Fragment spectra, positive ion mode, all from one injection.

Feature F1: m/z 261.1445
72.081 <999> <C4H10N+>, 84.045 <192> <C4H6NO+>, 86.097 <117> <C5H12N+>, 116.071 <305> <C5H10NO2+>, 130.050 <232> <C5H8NO3+>, 145.050 <66> <C6H9O4+>, 148.061 <29>, 162.076 <936> <C6H12NO4+ (loss of C5H9NO)>, 215.139 <25>, 261.145 <139> <C11H21N2O5+ (precursor)>
Interpretation: Ion C11H21N2O5+, likely [M+H]+ of C11H20N2O5; structure open. (p = 0.94). Retention time: 2.3 min.

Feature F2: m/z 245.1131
70.066 <287> <C4H8N+>, 88.040 <141> <C3H6NO2+>, 96.045 <104> <C5H6NO+>, 113.035 <198> <C4H5N2O2+>, 114.055 <999> <C5H8NO2+>, 130.086 <449> <C6H12NO2+>, 156.065 <98> <C7H10NO3+ (loss of C3H7NO2)>, 185.092 <165> <C8H13N2O3+ (loss of C2H4O2)>, 210.076 <247> <C10H12NO4+ (loss of H2O + NH3)>, 245.112 <98> <C10H17N2O5+ (precursor)>
Interpretation: Ion formula C10H17N2O5+; adduct and structure open. Class: Carboxylic acids and derivatives. (p = 0.99). Retention time: 2.4 min.

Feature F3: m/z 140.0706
86.061 <109> <C4H8NO+ (loss of C3H2O)>, 94.066 <110> <C6H8N+ (loss of CH2O2)>, 95.013 <147> <C5H3O2+ (loss of C2H7N)>, 98.060 <163> <C5H8NO+ (loss of C2H2O)>, 98.985 <103>, 112.040 <579> <C5H6NO2+ (loss of C2H4)>, 112.076 <157> <C6H10NO+ (loss of CO)>, 122.060 <126> <C7H8NO+ (loss of H2O)>, 125.047 <100> <C6H7NO2+•>, 140.070 <999> <C7H10NO2+ (precursor)>
Interpretation: Ion formula C7H10NO2+; adduct and structure open. (p = 1.00). Retention time: 2.6 min.

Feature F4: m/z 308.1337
84.045 <55> <C4H6NO+>, 96.045 <90> <C5H6NO+>, 98.060 <67> <C5H8NO+>, 109.029 <33>, 126.055 <167> <C6H8NO2+>, 138.055 <999> <C7H8NO2+>, 144.065 <192> <C6H10NO3+>, 168.065 <199> <C8H10NO3+>, 186.076 <184> <C8H12NO4+>, 276.107 <83> <C11H18NO7+ (loss of CH4O)>
Interpretation: Ion C12H22NO8+, likely [M+H]+ of C12H21NO8; structure open. (p = 0.99). Retention time: 2.6 min.
Possible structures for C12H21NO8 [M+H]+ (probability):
- COC1OC(CO)C(O)C(OC(C)C(=O)O)C1NC(C)=O, p=0.47
- something else, p=0.53

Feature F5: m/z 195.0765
70.066 <110> <C4H8N+>, 125.071 <999> <C6H9N2O+ (loss of C3H2O2)>, 153.066 <134> <C7H9N2O2+ (loss of C2H2O)>, 171.076 <29>, 195.076 <341> <C9H11N2O3+ (precursor)>
Interpretation: Ion formula C9H11N2O3+; adduct and structure open. (p = 1.00). Retention time: 2.7 min.

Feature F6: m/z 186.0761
70.066 <888> <C4H8N+>, 71.069 <778>, 84.045 <152> <C4H6NO+>, 96.045 <226> <C5H6NO+ (loss of C3H6O3)>, 98.060 <183> <C5H8NO+ (loss of C3H4O3)>, 114.055 <173> <C5H8NO2+ (loss of C3H4O2)>, 126.055 <343> <C6H8NO2+ (loss of C2H4O2)>, 138.055 <999> <C7H8NO2+ (loss of CH4O2)>, 144.066 <416> <C6H10NO3+ (loss of C2H2O)>, 158.101 <366>
Interpretation: Ion formula C8H12NO4+; adduct and structure open. (p = 1.00). Retention time: 2.7 min.

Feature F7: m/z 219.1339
86.097 <999> <C5H12N+>, 87.056 <79> <C3H7N2O+>, 105.066 <32>, 128.107 <100> <C7H14NO+ (loss of C2H5NO3)>, 132.102 <669> <C6H14NO2+ (loss of C3H5NO2)>, 173.128 <663> <C8H17N2O2+ (loss of CH2O2)>, 201.123 <63> <C9H17N2O3+ (loss of H2O)>, 219.134 <127> <C9H19N2O4+ (precursor)>
Interpretation: Ion C9H19N2O4+, likely [M+H]+ of C9H18N2O4; structure open. (p = 0.97). Retention time: 2.7 min.
Possible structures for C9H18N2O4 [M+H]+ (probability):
- Serylleucine, CC(C)CC(NC(=O)C(N)CO)C(=O)O, p=0.30
- Ser-Ile, CCC(C)C(NC(=O)C(N)CO)C(=O)O, p=0.06
- something else, p=0.64

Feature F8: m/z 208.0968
70.066 <33>, 74.024 <26>, 84.045 <288> <C4H6NO+>, 88.040 <299> <C3H6NO2+>, 98.060 <201> <C5H8NO+>, 116.034 <24>, 116.071 <44> <C5H10NO2+ (loss of C6H4O)>, 144.066 <999> <C6H10NO3+ (loss of C5H4)>, 163.042 <38>, 180.069 <42>
Interpretation: Ion formula C11H14NO3+; adduct and structure open. Class: Carboxylic acids and derivatives. (p = 0.99). Retention time: 2.8 min.
Possible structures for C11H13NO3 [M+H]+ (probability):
- N-acetylphenylalanine, CC(=O)NC(Cc1ccccc1)C(=O)O, p=0.48
- something else, p=0.52

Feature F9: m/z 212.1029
70.066 <49> <C4H8N+>, 125.071 <646> <C6H9N2O+ (loss of C3H5NO2)>, 153.066 <138> <C7H9N2O2+ (loss of C2H5NO)>, 171.076 <23>, 195.076 <999> <C9H11N2O3+ (loss of NH3)>, 212.103 <21> <C9H14N3O3+ (precursor)>
Interpretation: Ion C9H14N3O3+, likely [M+H]+ of C9H13N3O3; structure open. (p = 0.97). Retention time: 2.9 min.
Possible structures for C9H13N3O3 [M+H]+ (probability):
- NC(=O)CC1NC(=O)C2CCCN2C1=O (in silico), p=0.12
- something else, p=0.88

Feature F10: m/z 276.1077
84.045 <126> <C4H6NO+>, 96.045 <118> <C5H6NO+>, 98.060 <75> <C5H8NO+>, 109.029 <35>, 126.055 <245> <C6H8NO2+>, 138.055 <999> <C7H8NO2+>, 144.066 <201> <C6H10NO3+>, 168.065 <147> <C8H10NO3+>, 186.076 <97> <C8H12NO4+ (loss of C3H6O3)>, 276.107 <30> <C11H18NO7+ (precursor)>
Interpretation: Ion formula C11H18NO7+; adduct and structure open. Class: Organooxygen compounds. (p = 1.00). Retention time: 2.9 min.

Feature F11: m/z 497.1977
84.045 <161> <C4H6NO+>, 96.045 <79>, 98.060 <44> <C5H8NO+>, 126.055 <387> <C6H8NO2+>, 138.055 <999> <C7H8NO2+>, 144.066 <140> <C6H10NO3+>, 168.065 <223> <C8H10NO3+>, 186.076 <188> <C8H12NO4+>, 204.087 <402> <C8H14NO5+ HexNAc oxonium>, 276.108 <57> <C11H18NO7+>
Interpretation: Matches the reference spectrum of (NAG)(NAM)-None. Formula C19H32N2O13, ion [M+H]+, structure CC(=O)NC1C(OC2C(CO)OC(O)C(NC(C)=O)C2OC(C)C(=O)O)OC(CO)C(O)C1O. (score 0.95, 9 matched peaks). Retention time: 2.9 min.

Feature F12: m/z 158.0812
70.066 <115> <C4H8N+ (loss of C3H4O3)>, 84.045 <21> <C4H6NO+ (loss of C3H6O2)>, 88.040 <148> <C3H6NO2+ (loss of C4H6O)>, 98.060 <999> <C5H8NO+ (loss of C2H4O2)>, 99.044 <41>, 102.055 <21> <C4H8NO2+ (loss of C3H4O)>, 112.076 <64> <C6H10NO+ (loss of CH2O2)>, 116.071 <435> <C5H10NO2+ (loss of C2H2O)>, 140.071 <22> <C7H10NO2+ (loss of H2O)>, 158.081 <409> <C7H12NO3+ (precursor)>
Interpretation: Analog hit: N-acetyl-dl-glutamic acid | CC(=O)NC(CCC(=O)O)C(=O)O | [M+H]+ | delta -31.9898 | -O2. (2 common, 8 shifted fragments) So [M+H]+ of C7H11NO3. Probably two oxygens fewer; the site is not known. Treat the relationship as a lead only. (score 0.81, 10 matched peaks). Retention time: 3.0 min.

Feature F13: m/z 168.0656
82.066 <147> <C5H8N+ (loss of C3H2O3)>, 83.050 <175> <C5H7O+ (loss of C3H3NO2)>, 88.040 <368> <C3H6NO2+ (loss of C5H4O)>, 110.060 <999> <C6H8NO+ (loss of C2H2O2)>, 111.044 <128> <C6H7O2+ (loss of C2H3NO)>, 114.055 <458> <C5H8NO2+ (loss of C3H2O)>, 124.007 <209>, 124.040 <183> <C6H6NO2+ (loss of C2H4O)>, 142.050 <732> <C6H8NO3+ (loss of C2H2)>, 150.078 <136>
Interpretation: Ion formula C8H10NO3+; adduct and structure open. (p = 0.99). Retention time: 3.0 min.

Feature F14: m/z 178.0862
88.040 <999> <C3H6NO2+ (loss of C7H6)>, 108.045 <69> <C6H6NO+ (loss of C4H6O)>, 116.071 <121>, 120.012 <119>, 121.065 <99> <C8H9O+ (loss of C2H3NO)>, 134.060 <55> <C8H8NO+ (loss of C2H4O)>, 134.097 <78> <C9H12N+ (loss of CO2)>, 152.071 <74> <C8H10NO2+ (loss of C2H2)>, 162.091 <107>, 163.042 <85>
Interpretation: Ion formula C10H12NO2+; adduct and structure open. (p = 0.99). Retention time: 3.0 min.

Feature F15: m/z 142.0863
70.066 <35>, 74.061 <74> <C3H8NO+ (loss of C4H4O)>, 84.045 <999> <C4H6NO+ (loss of C3H6O)>, 85.029 <40> <C4H5O2+ (loss of C3H7N)>, 98.061 <108> <C5H8NO+ (loss of C2H4O)>, 98.097 <110> <C6H12N+ (loss of CO2)>, 102.055 <79> <C4H8NO2+ (loss of C3H4)>, 113.030 <75>, 116.071 <55> <C5H10NO2+ (loss of C2H2)>, 126.037 <76>
Interpretation: Ion formula C7H12NO2+; adduct and structure open. (p = 1.00). Retention time: 3.0 min.

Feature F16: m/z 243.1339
70.066 <46> <C4H8N+>, 72.081 <30>, 98.060 <999> <C5H8NO+>, 144.066 <37>, 184.097 <48> <C9H14NO3+ (loss of C2H5NO)>, 197.128 <440> <C10H17N2O2+ (loss of CH2O2)>, 243.134 <358> <C11H19N2O4+ (precursor)>
Interpretation: Ion C11H19N2O4+, likely [M+H]+ of C11H18N2O4; structure open. Class: Carboxylic acids and derivatives. (p = 0.96). Retention time: 3.0 min.
Possible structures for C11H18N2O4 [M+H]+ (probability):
- CC(C)C(NC(=O)CN1CCCC1=O)C(=O)O, p=0.08
- CC(C)C(NC(=O)C1CCCN1C=O)C(=O)O (in silico), p=0.05
- something else, p=0.87

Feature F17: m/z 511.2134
84.045 <103> <C4H6NO+>, 96.045 <87> <C5H6NO+>, 98.060 <49> <C5H8NO+>, 126.055 <278> <C6H8NO2+>, 138.055 <999> <C7H8NO2+>, 144.066 <140> <C6H10NO3+>, 168.065 <219> <C8H10NO3+>, 186.076 <200> <C8H12NO4+>, 204.087 <358> <C8H14NO5+>, 276.108 <44> <C11H18NO7+>
Interpretation: Ion formula C20H35N2O13+; adduct and structure open. Class: Organooxygen compounds. (p = 1.00). Retention time: 3.1 min.

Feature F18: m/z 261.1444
72.081 <320> <C4H10N+>, 84.045 <503> <C4H6NO+>, 98.060 <761> <C5H8NO+>, 116.071 <193> <C5H10NO2+>, 118.086 <215> <C5H12NO2+>, 138.091 <51> <C8H12NO+>, 183.113 <490> <C9H15N2O2+ (loss of C2H6O3)>, 197.128 <538> <C10H17N2O2+ (loss of CH2O2 + H2O)>, 229.118 <276> <C10H17N2O4+ (loss of CH4O)>, 243.134 <999> <C11H19N2O4+ (loss of H2O)>
Interpretation: Ion C11H21N2O5+, likely [M+H]+ of C11H20N2O5; structure open. (p = 1.00). Retention time: 3.1 min.
Possible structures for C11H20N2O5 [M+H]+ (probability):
- COC(=O)CCC(N)C(=O)NC(C(=O)O)C(C)C (in silico), p=0.20
- something else, p=0.80

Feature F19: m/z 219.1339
86.097 <999> <C5H12N+>, 87.056 <83> <C3H7N2O+>, 101.024 <54> <C4H5O3+>, 127.039 <280> <C6H7O3+ (loss of C3H12N2O)>, 128.107 <52> <C7H14NO+ (loss of C2H5NO3)>, 132.102 <929> <C6H14NO2+ (loss of C3H5NO2)>, 141.000 <47>, 173.128 <552> <C8H17N2O2+ (loss of CH2O2)>, 201.123 <99> <C9H17N2O3+ (loss of H2O)>, 219.133 <173> <C9H19N2O4+ (precursor)>
Interpretation: Ion C9H19N2O4+, likely [M+H]+ of C9H18N2O4; structure open. (p = 0.94). Retention time: 3.1 min.
Possible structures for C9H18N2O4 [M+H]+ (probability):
- Serylleucine, CC(C)CC(NC(=O)C(N)CO)C(=O)O, p=0.30
- Ser-Ile, CCC(C)C(NC(=O)C(N)CO)C(=O)O, p=0.06
- something else, p=0.64

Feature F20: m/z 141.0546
71.050 <333> <C4H7O+ (loss of C3H2O2)>, 79.055 <411> <C6H7+ (loss of CH2O3)>, 81.034 <734> <C5H5O+ (loss of C2H4O2)>, 95.050 <728> <C6H7O+ (loss of CH2O2)>, 97.065 <184> <C6H9O+ (loss of CO2)>, 109.029 <999> <C6H5O2+ (loss of CH4O)>, 113.060 <802> <C6H9O2+ (loss of CO)>, 113.072 <287>, 123.045 <360> <C7H7O2+ (loss of H2O)>, 141.055 <951> <C7H9O3+ (precursor)>
Interpretation: Ion formula C7H9O3+; adduct and structure open. (p = 1.00). Retention time: 3.2 min.

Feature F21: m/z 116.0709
70.066 <538> <C4H8N+ (loss of CH2O2)>, 71.050 <204> <C4H7O+ (loss of CH3NO)>, 74.024 <30>, 74.061 <75> <C3H8NO+ (loss of C2H2O)>, 75.027 <37>, 84.045 <999> <C4H6NO+ (loss of CH4O)>, 88.076 <58> <C4H10NO+ (loss of CO)>, 93.037 <147>, 99.045 <113> <C5H7O2+ (loss of NH3)>, 116.071 <283> <C5H10NO2+ (precursor)>
Interpretation: Ion C5H10NO2+, likely [M+H]+ of C5H9NO2; structure open. (p = 0.95). Retention time: 3.3 min.

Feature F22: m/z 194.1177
70.066 <56> <C4H8N+>, 107.050 <125> <C7H7O+ (loss of C4H9NO)>, 135.044 <857> <C8H7O2+ (loss of C3H9N)>, 148.076 <34> <C9H10NO+ (loss of C2H6O)>, 148.112 <19>, 176.071 <25>, 194.117 <999> <C11H16NO2+ (precursor)>
Interpretation: Ion formula C11H16NO2+; adduct and structure open. (p = 1.00). Retention time: 3.3 min.

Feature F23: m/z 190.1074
70.066 <36>, 84.045 <999> <C4H6NO+>, 98.060 <116> <C5H8NO+ (loss of C3H8O3)>, 116.071 <502> <C5H10NO2+ (loss of C3H6O2)>, 130.086 <42> <C6H12NO2+ (loss of C2H4O2)>, 158.081 <266> <C7H12NO3+ (loss of CH4O)>, 162.055 <655>, 172.097 <114> <C8H14NO3+ (loss of H2O)>, 173.081 <46> <C8H13O4+ (loss of NH3)>, 190.107 <46> <C8H16NO4+ (precursor)>
Interpretation: Ion formula C8H16NO4+; adduct and structure open. (p = 0.99). Retention time: 3.3 min.

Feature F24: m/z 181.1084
88.040 <45>, 97.077 <74> <C5H9N2+ (loss of C3H4N2O)>, 98.072 <71> <C4H8N3+ (loss of C4H5NO)>, 117.055 <70>, 121.076 <41> <C7H9N2+ (loss of CH4N2O)>, 122.071 <43> <C6H8N3+ (loss of C2H5NO)>, 126.090 <107>, 139.098 <999> <C6H11N4+ (loss of C2H2O)>, 163.098 <47> <C8H11N4+ (loss of H2O)>, 181.109 <777> <C8H13N4O+ (precursor)>
Interpretation: Ion formula C8H13N4O+; adduct and structure open. (p = 1.00). Retention time: 3.4 min.

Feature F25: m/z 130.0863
70.066 <288> <C4H8N+ (loss of C2H4O2)>, 71.050 <127> <C4H7O+ (loss of C2H5NO)>, 84.045 <999> <C4H6NO+ (loss of C2H6O)>, 84.081 <458> <C5H10N+ (loss of CH2O2)>, 85.029 <115> <C4H5O2+ (loss of C2H7N)>, 88.040 <26>, 88.076 <412> <C4H10NO+ (loss of C2H2O)>, 97.008 <83>, 112.076 <167> <C6H10NO+ (loss of H2O)>, 130.086 <366> <C6H12NO2+ (precursor)>
Interpretation: Ion C6H12NO2+, likely [M+H]+ of C6H11NO2; structure open. (p = 0.88). Retention time: 3.4 min.

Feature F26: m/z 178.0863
80.050 <31>, 88.040 <999> <C3H6NO2+ (loss of C7H6)>, 108.045 <46> <C6H6NO+ (loss of C4H6O)>, 116.071 <126>, 120.081 <26>, 121.065 <72> <C8H9O+ (loss of C2H3NO)>, 134.096 <48> <C9H12N+ (loss of CO2)>, 152.070 <33>, 162.092 <58>, 163.042 <86>
Interpretation: Ion formula C10H12NO2+; adduct and structure open. (p = 0.99). Retention time: 3.4 min.

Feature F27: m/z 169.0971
70.066 <710> <C4H8N+ (loss of C4H5NO2)>, 71.061 <111> <C3H7N2+ (loss of C5H6O2)>, 84.045 <103> <C4H6NO+ (loss of C4H7NO)>, 98.060 <168> <C5H8NO+ (loss of C3H5NO)>, 99.056 <999> <C4H7N2O+ (loss of C4H6O)>, 111.045 <77> <C6H7O2+ (loss of C2H6N2)>, 127.050 <208> <C5H7N2O2+ (loss of C3H6)>, 141.066 <77> <C6H9N2O2+ (loss of C2H4)>, 141.102 <76> <C7H13N2O+ (loss of CO)>, 169.097 <828> <C8H13N2O2+ (precursor)>
Interpretation: Ion formula C8H13N2O2+; adduct and structure open. (p = 0.99). Retention time: 3.5 min.
Possible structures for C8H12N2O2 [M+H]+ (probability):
- Cyclo(-Ala-Pro), CC1N=C(O)C2CCCN2C1=O, p=0.36
- something else, p=0.64

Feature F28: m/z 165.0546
81.034 <999> <C5H5O+ (loss of C4H4O2)>, 85.029 <340> <C4H5O2+ (loss of C5H4O)>, 91.055 <630> <C7H7+ (loss of C2H2O3)>, 95.050 <424> <C6H7O+ (loss of C3H2O2)>, 109.065 <254> <C7H9O+ (loss of C2O2)>, 119.049 <318> <C8H7O+ (loss of CH2O2)>, 123.044 <226> <C7H7O2+ (loss of C2H2O)>, 137.060 <817> <C8H9O2+ (loss of CO)>, 147.045 <233> <C9H7O2+ (loss of H2O)>, 165.054 <635> <C9H9O3+ (precursor)>
Interpretation: Ion formula C9H9O3+; adduct and structure open. (p = 1.00). Retention time: 3.5 min.

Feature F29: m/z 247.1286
84.045 <547> <C4H6NO+>, 116.071 <474> <C5H10NO2+>, 144.066 <575> <C6H10NO3+>, 155.082 <88> <C7H11N2O2+ (loss of C3H8O3)>, 158.081 <150> <C7H12NO3+ (loss of C3H7NO2)>, 159.065 <106> <C7H11O4+ (loss of C3H8N2O)>, 176.092 <999> <C7H14NO4+ (loss of C3H5NO)>, 187.108 <109> <C8H15N2O3+ (loss of C2H4O2)>, 215.103 <70> <C9H15N2O4+ (loss of CH4O)>, 247.129 <100> <C10H19N2O5+ (precursor)>
Interpretation: Ion C10H19N2O5+, likely [M+H]+ of C10H18N2O5; structure open. Class: Carboxylic acids and derivatives. (p = 0.96). Retention time: 3.5 min.

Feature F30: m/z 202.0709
96.045 <857> <C5H6NO+>, 98.061 <303> <C5H8NO+>, 112.040 <382> <C5H6NO2+ (loss of C3H6O3)>, 113.024 <366> <C5H5O3+ (loss of C3H7NO2)>, 114.055 <590> <C5H8NO2+ (loss of C3H4O3)>, 124.039 <587> <C6H6NO2+ (loss of C2H6O3)>, 125.023 <457> <C6H5O3+ (loss of C2H7NO2)>, 142.050 <999> <C6H8NO3+ (loss of C2H4O2)>, 156.121 <295>, 156.138 <659>
Interpretation: Ion formula C8H12NO5+; adduct and structure open. (p = 1.00). Retention time: 3.5 min.
Possible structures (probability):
- CC(=O)NC1C(=O)OC(CO)C(O)C1O as [M+H-H2O]+, p=0.29
- CC(=O)NC1=CC(O)C(CO)OC1=O as [M+H]+, p=0.12
- CC(=O)NC1C2OCC(O2)C2OC12O as [M+H]+, p=0.05
- something else, p=0.54

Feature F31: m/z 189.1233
86.097 <999> <C5H12N+>, 132.102 <445> <C6H14NO2+ (loss of C2H3NO)>, 143.118 <282> <C7H15N2O+ (loss of CH2O2)>, 189.124 <21> <C8H17N2O3+ (precursor)>
Interpretation: Ion C8H17N2O3+, likely [M+H]+ of C8H16N2O3; structure open. Class: Carboxylic acids and derivatives. (p = 0.98). Retention time: 3.5 min.
Possible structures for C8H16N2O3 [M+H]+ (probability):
- Gly-Ile, CCC(C)C(NC(=O)CN)C(=O)O, p=0.16
- Gly-Leu, CC(C)CC(NC(=O)CN)C(=O)O, p=0.12
- something else, p=0.72

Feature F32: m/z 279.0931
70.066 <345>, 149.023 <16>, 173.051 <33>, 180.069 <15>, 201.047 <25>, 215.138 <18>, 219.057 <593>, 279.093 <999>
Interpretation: Unknown. Retention time: 3.6 min.

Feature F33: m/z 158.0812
70.066 <999> <C4H8N+ (loss of C3H4O3)>, 86.061 <166> <C4H8NO+ (loss of C3H4O2)>, 90.055 <247> <C3H8NO2+ (loss of C4H4O)>, 96.045 <359> <C5H6NO+ (loss of C2H6O2)>, 98.061 <181> <C5H8NO+ (loss of C2H4O2)>, 100.040 <176> <C4H6NO2+ (loss of C3H6O)>, 114.038 <251>, 114.055 <150> <C5H8NO2+ (loss of C2H4O)>, 114.092 <114> <C6H12NO+ (loss of CO2)>, 118.065 <114>
Interpretation: Ion formula C7H12NO3+; adduct and structure open. (p = 0.94). Retention time: 3.6 min.

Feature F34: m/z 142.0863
70.066 <88> <C4H8N+ (loss of C3H4O2)>, 74.061 <373> <C3H8NO+ (loss of C4H4O)>, 84.045 <999> <C4H6NO+ (loss of C3H6O)>, 84.960 <111>, 85.029 <159> <C4H5O2+ (loss of C3H7N)>, 98.061 <358> <C5H8NO+ (loss of C2H4O)>, 98.097 <264> <C6H12N+ (loss of CO2)>, 102.055 <260> <C4H8NO2+ (loss of C3H4)>, 116.071 <67> <C5H10NO2+ (loss of C2H2)>, 126.055 <103> <C6H8NO2+ (loss of CH4)>
Interpretation: Ion formula C7H12NO2+; adduct and structure open. (p = 1.00). Retention time: 3.6 min.

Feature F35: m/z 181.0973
70.066 <999> <C4H8N+>, 88.040 <568> <C3H6NO2+ (loss of C6H7N)>, 89.043 <399>, 97.077 <187> <C5H9N2+ (loss of C4H4O2)>, 107.049 <151> <C7H7O+ (loss of C2H6N2O)>, 117.055 <336>, 125.071 <397> <C6H9N2O+ (loss of C3H4O)>, 139.098 <862>, 153.102 <786> <C8H13N2O+ (loss of CO)>, 181.097 <700> <C9H13N2O2+ (precursor)>
Interpretation: Ion formula C9H13N2O2+; adduct and structure open. (p = 0.95). Retention time: 3.7 min.

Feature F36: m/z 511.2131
84.045 <112> <C4H6NO+>, 96.045 <93> <C5H6NO+>, 98.060 <53> <C5H8NO+>, 126.055 <278> <C6H8NO2+>, 138.055 <999> <C7H8NO2+>, 144.066 <143> <C6H10NO3+>, 168.066 <227> <C8H10NO3+>, 186.076 <202> <C8H12NO4+>, 204.087 <364> <C8H14NO5+>, 276.108 <40>
Interpretation: Ion formula C20H35N2O13+; adduct and structure open. (p = 1.00). Retention time: 3.7 min.

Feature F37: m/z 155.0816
70.066 <267> <C4H8N+ (loss of C3H3NO2)>, 81.034 <66> <C5H5O+ (loss of C2H6N2O)>, 82.066 <123> <C5H8N+ (loss of C2H3NO2)>, 95.013 <57> <C5H3O2+ (loss of C2H8N2)>, 95.050 <81> <C6H7O+ (loss of CH4N2O)>, 99.092 <77> <C5H11N2+ (loss of C2O2)>, 123.008 <172>, 127.039 <124>, 127.087 <212> <C6H11N2O+ (loss of CO)>, 155.081 <999> <C7H11N2O2+ (precursor)>
Interpretation: Ion C7H11N2O2+, likely [M+H]+ of C7H10N2O2; structure open. (p = 0.93). Retention time: 3.8 min.
Possible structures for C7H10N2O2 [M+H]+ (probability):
- Cyclo-prolylglycine, O=C1NCC(=O)N2CCCC12, p=0.16
- 3-propylidenepiperazine-2,5-dione, CCC=C1NC(=O)CNC1=O, p=0.07
- 3-propan-2-ylidenepiperazine-2,5-dione, CC(C)=C1NC(=O)CNC1=O, p=0.03
- something else, p=0.74

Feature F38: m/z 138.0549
70.066 <999>, 81.070 <54>, 84.045 <66> <C4H6NO+ (loss of C3H2O)>, 94.066 <75> <C6H8N+ (loss of CO2)>, 95.086 <66>, 98.060 <45>, 112.040 <130> <C5H6NO2+ (loss of C2H2)>, 112.076 <91>, 122.060 <96>, 128.034 <73>
Interpretation: Ion formula C7H8NO2+; adduct and structure open. (p = 0.99). Retention time: 3.9 min.

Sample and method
Mass spectrometer: Q Exactive
This injection: run type: medium control; extract: methanol
Project: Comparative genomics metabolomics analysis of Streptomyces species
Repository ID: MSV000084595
